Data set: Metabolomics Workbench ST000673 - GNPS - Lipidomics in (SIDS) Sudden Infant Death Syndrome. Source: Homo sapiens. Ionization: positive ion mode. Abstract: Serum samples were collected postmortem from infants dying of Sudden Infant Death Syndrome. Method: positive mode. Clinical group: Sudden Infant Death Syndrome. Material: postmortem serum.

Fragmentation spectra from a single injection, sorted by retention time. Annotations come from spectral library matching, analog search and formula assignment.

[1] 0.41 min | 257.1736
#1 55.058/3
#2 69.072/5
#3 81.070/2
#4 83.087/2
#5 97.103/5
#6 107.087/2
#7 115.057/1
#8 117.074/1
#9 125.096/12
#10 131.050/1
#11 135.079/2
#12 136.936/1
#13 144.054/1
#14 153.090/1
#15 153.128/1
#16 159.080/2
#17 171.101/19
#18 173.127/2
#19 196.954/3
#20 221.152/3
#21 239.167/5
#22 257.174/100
Composition C14H25O4+; not identified further.
Peak formulas, by exact mass: 81.070 = C6H9+ | 125.096 = C8H13O+ | 131.050 = C9H7O+ | 153.128 = C10H17O+ | 159.080 = C11H11O+ (C3H14O3 lost) | 171.101 = C9H15O3+ (C5H10O lost) | 257.174 = C14H25O4+ precursor
Chance of each structure for C14H24O4 [M+H]+: 0.26 3,3-dimethyl-1,5-dioxacyclotetradecane-6,14-dione, CC1(C)COC(=O)CCCCCCCC(=O)OC1 | 0.13 1,7-dioxacyclohexadecane-8,16-dione, O=C1CCCCCCCC(=O)OCCCCCO1 | 0.61 not listed

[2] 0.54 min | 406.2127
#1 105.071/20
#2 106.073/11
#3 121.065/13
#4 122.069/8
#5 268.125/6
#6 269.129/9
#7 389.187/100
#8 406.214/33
Level 4: C24H27N3O3 | [M+H]+.
Peak formulas, by exact mass: 105.071 = C8H9+ | 121.065 = C8H9O+ | 269.129 = C16H17N2O2+ | 389.187 = C24H25N2O3+ (NH3 lost) | 406.214 = C24H28N3O3+ precursor

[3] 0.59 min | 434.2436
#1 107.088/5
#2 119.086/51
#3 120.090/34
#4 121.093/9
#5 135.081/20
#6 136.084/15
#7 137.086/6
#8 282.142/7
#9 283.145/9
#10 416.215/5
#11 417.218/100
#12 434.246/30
C26H32N3O3+ fits the precursor and fragments; [M+H]+ of C26H31N3O3. Structure not assigned.
Peak formulas, by exact mass: 119.086 = C9H11+ | 135.081 = C9H11O+ | 283.145 = C17H19N2O2+ | 417.218 = C26H29N2O3+ (NH3 lost) | 434.246 = C26H32N3O3+ precursor

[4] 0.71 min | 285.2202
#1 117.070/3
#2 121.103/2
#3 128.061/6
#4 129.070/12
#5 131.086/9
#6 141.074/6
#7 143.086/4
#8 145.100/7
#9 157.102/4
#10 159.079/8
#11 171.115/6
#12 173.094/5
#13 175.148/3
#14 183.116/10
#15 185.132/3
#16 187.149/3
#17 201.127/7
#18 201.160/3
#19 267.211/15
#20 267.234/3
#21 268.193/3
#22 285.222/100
Composition C20H29O+; not identified further.
Peak formulas, by exact mass: 117.070 = C9H9+ | 128.061 = C10H8+• | 129.070 = C10H9+ | 131.086 = C10H11+ | 143.086 = C11H11+ | 157.102 = C12H13+ | 175.148 = C13H19+ | 183.116 = C14H15+ | 185.132 = C14H17+ | 187.149 = C14H19+ (C6H10O lost) | 201.127 = C14H17O+ (C6H12 lost) | 267.211 = C20H27+ (H2O lost) | 285.222 = C20H29O+ precursor

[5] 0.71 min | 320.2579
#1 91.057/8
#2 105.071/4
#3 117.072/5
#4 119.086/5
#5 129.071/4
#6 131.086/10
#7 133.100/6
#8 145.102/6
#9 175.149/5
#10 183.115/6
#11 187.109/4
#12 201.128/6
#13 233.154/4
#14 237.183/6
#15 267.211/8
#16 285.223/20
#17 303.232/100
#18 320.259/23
Composition C20H34NO2+; not identified further.
Peak formulas, by exact mass: 119.086 = C9H11+ | 129.071 = C10H9+ | 131.086 = C10H11+ | 145.102 = C11H13+ | 175.149 = C13H19+ | 233.154 = C15H21O2+ (C5H13N lost) | 267.211 = C20H27+ (2 H2O + NH3 lost) | 285.223 = C20H29O+ (H2O + NH3 lost) | 303.232 = C20H31O2+ (NH3 lost) | 320.259 = C20H34NO2+ precursor

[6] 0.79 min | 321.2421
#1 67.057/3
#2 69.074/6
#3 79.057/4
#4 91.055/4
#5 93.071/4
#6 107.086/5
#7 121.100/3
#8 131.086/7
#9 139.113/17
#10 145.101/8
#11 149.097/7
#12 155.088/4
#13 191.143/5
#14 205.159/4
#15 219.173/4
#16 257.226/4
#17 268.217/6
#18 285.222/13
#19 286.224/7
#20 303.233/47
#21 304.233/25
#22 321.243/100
Composition C20H33O3+; not identified further.
Peak formulas, by exact mass: 93.071 = C7H9+ | 107.086 = C8H11+ | 131.086 = C10H11+ | 139.113 = C9H15O+ | 145.101 = C11H13+ | 149.097 = C10H13O+ | 191.143 = C13H19O+ | 205.159 = C14H21O+ | 219.173 = C15H23O+ | 257.226 = C19H29+ (CH2O2 + H2O lost) | 285.222 = C20H29O+ (2 H2O lost) | 303.233 = C20H31O2+ (H2O lost) | 321.243 = C20H33O3+ precursor

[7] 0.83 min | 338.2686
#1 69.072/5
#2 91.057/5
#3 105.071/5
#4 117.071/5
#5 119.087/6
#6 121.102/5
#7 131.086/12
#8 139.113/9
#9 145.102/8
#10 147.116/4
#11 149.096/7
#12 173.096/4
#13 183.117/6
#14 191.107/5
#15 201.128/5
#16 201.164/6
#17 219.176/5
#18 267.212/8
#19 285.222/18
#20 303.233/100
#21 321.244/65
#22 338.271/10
C20H36NO3+; most likely C20H32O3 as [M+NH4]+. No structure assigned.
Peak formulas, by exact mass: 119.087 = C9H11+ | 121.102 = C9H13+ | 131.086 = C10H11+ | 139.113 = C9H15O+ | 147.116 = C11H15+ | 149.096 = C10H13O+ | 173.096 = C12H13O+ | 183.117 = C14H15+ | 219.176 = C15H23O+ | 267.212 = C20H27+ (H9NO3 lost) | 285.222 = C20H29O+ (2 H2O + NH3 lost) | 303.233 = C20H31O2+ (H2O + NH3 lost) | 321.244 = C20H33O3+ (NH3 lost) | 338.271 = C20H36NO3+ precursor

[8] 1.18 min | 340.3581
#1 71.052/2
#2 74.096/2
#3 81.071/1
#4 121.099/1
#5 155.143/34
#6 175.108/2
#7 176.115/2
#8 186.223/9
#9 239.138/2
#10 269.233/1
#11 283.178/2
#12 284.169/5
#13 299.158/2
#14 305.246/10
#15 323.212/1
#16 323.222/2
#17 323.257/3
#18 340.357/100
Composition C22H46NO+; not identified further.
Peak formulas, by exact mass: 74.096 = C4H12N+ | 155.143 = C10H19O+ | 340.357 = C22H46NO+ precursor

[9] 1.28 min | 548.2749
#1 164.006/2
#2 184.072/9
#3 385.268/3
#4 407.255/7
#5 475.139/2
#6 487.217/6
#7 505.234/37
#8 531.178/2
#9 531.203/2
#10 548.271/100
Composition C27H44NNaO7P+; not identified further.
Peak formulas, by exact mass: 407.255 = C25H36NaO3+ | 505.234 = C25H39NaO7P+ (C2H5N lost) | 548.271 = C27H44NNaO7P+ precursor

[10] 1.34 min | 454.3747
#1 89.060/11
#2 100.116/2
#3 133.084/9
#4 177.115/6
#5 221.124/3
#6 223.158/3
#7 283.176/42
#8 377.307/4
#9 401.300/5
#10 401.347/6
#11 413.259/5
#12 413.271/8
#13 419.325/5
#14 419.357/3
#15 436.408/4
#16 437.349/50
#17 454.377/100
C23H52NO7+; most likely C23H48O7 as [M+NH4]+. No structure assigned. Likely class: Organooxygen compounds.
Peak formulas, by exact mass: 89.060 = C4H9O2+ | 177.115 = C11H15NO+• | 283.176 = C12H27O7+ | 437.349 = C23H49O7+ (NH3 lost) | 454.377 = C23H52NO7+ precursor
Chance of each structure for C23H48O7 [M+NH4]+: 0.39 CCCCCCCCCCCOCCOCCOCCOCCOCCOCCO | 0.03 CCCCCCCCCC(C)OCCOCCOCCOCCOCCOCCO (in silico) | 0.58 not listed

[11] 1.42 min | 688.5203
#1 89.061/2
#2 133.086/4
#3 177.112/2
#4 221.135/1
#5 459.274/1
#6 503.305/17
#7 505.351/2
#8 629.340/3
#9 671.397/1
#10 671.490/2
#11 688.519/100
C34H74NO12+; most likely C34H70O12 as [M+NH4]+. No structure assigned. Likely class: Organooxygen compounds.
Peak formulas, by exact mass: 89.061 = C4H9O2+ | 133.086 = C6H13O3+ | 177.112 = C8H17O4+ | 503.305 = C22H47O12+ | 671.490 = C34H71O12+ (NH3 lost) | 688.519 = C34H74NO12+ precursor
Chance of each structure for C34H70O12 [M+NH4]+: 0.15 CCCCCCCCCCCCOCCOCCOCCOCCOCCOCCOCCOCCOCCOCCOCCO | 0.05 CCCCCCCCCCC(C)OCCOCCOCCOCCOCCOCCOCCOCCOCCOCCOCCO (in silico) | 0.80 not listed

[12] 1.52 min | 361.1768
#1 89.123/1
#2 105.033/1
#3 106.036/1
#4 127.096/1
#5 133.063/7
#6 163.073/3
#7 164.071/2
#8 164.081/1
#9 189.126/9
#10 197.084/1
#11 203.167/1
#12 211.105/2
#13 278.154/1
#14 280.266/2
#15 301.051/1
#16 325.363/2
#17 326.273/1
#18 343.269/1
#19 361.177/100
Composition C22H26NaO3+; not identified further. Another ion of the same compound would help confirm this.
Peak formulas, by exact mass: 105.033 = C7H5O+ | 133.063 = C7H10NaO+ | 163.073 = C8H12NaO2+ | 189.126 = C13H17O+ | 361.177 = C22H26NaO3+ precursor

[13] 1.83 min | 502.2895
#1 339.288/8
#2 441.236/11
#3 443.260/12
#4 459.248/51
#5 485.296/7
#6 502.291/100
Tentative: LPE 18:1 (C23H46NO7P, [M+Na]+).
Peak formulas, by exact mass: 441.236 = C21H39NaO6P+ (C2H7NO lost) | 459.248 = C21H41NaO7P+ (C2H5N lost) | 502.291 = C23H46NNaO7P+ precursor

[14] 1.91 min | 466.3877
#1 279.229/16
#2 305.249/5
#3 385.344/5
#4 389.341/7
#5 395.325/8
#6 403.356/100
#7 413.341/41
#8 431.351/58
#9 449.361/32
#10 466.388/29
Composition C28H52NO4+; not identified further.
Peak formulas, by exact mass: 305.249 = C20H33O2+ | 389.341 = C26H45O2+ (C2H7NO2 lost) | 403.356 = C27H47O2+ (CH5NO2 lost) | 413.341 = C28H45O2+ (2 H2O + NH3 lost) | 431.351 = C28H47O3+ (H2O + NH3 lost) | 449.361 = C28H49O4+ (NH3 lost) | 466.388 = C28H52NO4+ precursor

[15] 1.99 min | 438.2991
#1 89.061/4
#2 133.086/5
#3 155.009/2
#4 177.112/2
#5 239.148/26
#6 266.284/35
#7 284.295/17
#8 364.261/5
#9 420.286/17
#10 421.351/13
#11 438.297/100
[M+H]+ of C21H44NO6P. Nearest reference: LPE O-16:1; the fit is partial.
Peak formulas, by exact mass: 266.284 = C18H36N+ | 284.295 = C18H38NO+ | 364.261 = C18H39NO4P+ (C3H6O2 lost) | 420.286 = C21H43NO5P+ (H2O lost) | 438.297 = C21H45NO6P+ precursor

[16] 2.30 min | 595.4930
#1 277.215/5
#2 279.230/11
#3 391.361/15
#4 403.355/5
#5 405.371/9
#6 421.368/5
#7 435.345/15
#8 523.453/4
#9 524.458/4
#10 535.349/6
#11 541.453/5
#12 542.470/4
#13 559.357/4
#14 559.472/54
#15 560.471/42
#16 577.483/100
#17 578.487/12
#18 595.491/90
Composition C36H67O6+; not identified further.
Peak formulas, by exact mass: 277.215 = C18H29O2+ | 279.230 = C18H31O2+ | 403.355 = C27H47O2+ | 405.371 = C27H49O2+ | 421.368 = C27H49O3+ | 435.345 = C27H47O4+ | 523.453 = C36H59O2+ (H8O4 lost) | 559.472 = C36H63O4+ (2 H2O lost) | 577.483 = C36H65O5+ (H2O lost) | 595.491 = C36H67O6+ precursor

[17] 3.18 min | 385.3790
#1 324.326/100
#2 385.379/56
Composition C23H49N2O2+; not identified further.
Peak formulas, by exact mass: 324.326 = C21H42NO+ (C2H7NO lost) | 385.379 = C23H49N2O2+ precursor
Chance of each structure for C23H48N2O2 [M+H]+: 0.33 N,N-dimethyl-3-(octadecanoylamino)propan-1-amine oxide, CCCCCCCCCCCCCCCCCC(=O)NCCC[N+](C)(C)[O-] | 0.09 N-[2-(2-hydroxyethylamino)ethyl]nonadecanamide, CCCCCCCCCCCCCCCCCCC(=O)NCCNCCO | 0.04 CC(C)CCCCCCCCCCCCCCC(=O)NCCC[N+](C)(C)[O-] | 0.03 N-[3-(2-hydroxyethylamino)propyl]octadecanamide, CCCCCCCCCCCCCCCCCC(=O)NCCCNCCO | 0.51 not listed

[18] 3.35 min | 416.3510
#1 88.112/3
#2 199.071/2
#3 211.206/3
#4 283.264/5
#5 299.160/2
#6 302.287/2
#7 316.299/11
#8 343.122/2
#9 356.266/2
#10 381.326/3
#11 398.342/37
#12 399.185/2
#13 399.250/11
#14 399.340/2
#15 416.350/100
Composition C27H46NO2+; not identified further.
Peak formulas, by exact mass: 88.112 = C5H14N+ | 211.206 = C14H27O+ | 283.264 = C18H35O2+ | 316.299 = C22H38N+ | 398.342 = C27H44NO+ (H2O lost) | 416.350 = C27H46NO2+ precursor

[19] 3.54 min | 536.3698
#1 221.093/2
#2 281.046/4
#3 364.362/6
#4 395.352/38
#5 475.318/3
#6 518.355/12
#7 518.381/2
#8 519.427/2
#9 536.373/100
LPE 22:1, C27H54NO7P, [M+H]+; lysophosphatidylethanolamine by its class-specific fragments.
Peak formulas, by exact mass: 221.093 = C9H18O4P+ | 395.352 = C25H47O3+ | 475.318 = C25H48O6P+ (C2H7NO lost) | 536.373 = C27H55NO7P+ precursor

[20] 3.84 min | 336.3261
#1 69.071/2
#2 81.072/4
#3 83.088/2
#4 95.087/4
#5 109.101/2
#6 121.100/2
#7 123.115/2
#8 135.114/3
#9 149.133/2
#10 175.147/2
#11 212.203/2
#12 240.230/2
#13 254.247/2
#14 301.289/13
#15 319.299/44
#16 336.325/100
Composition C22H42NO+; not identified further.
Peak formulas, by exact mass: 69.071 = C5H9+ | 109.101 = C8H13+ | 121.100 = C9H13+ | 149.133 = C11H17+ | 175.147 = C13H19+ | 254.247 = C16H32NO+ (C6H10 lost) | 301.289 = C22H37+ (H2O + NH3 lost) | 319.299 = C22H39O+ (NH3 lost) | 336.325 = C22H42NO+ precursor
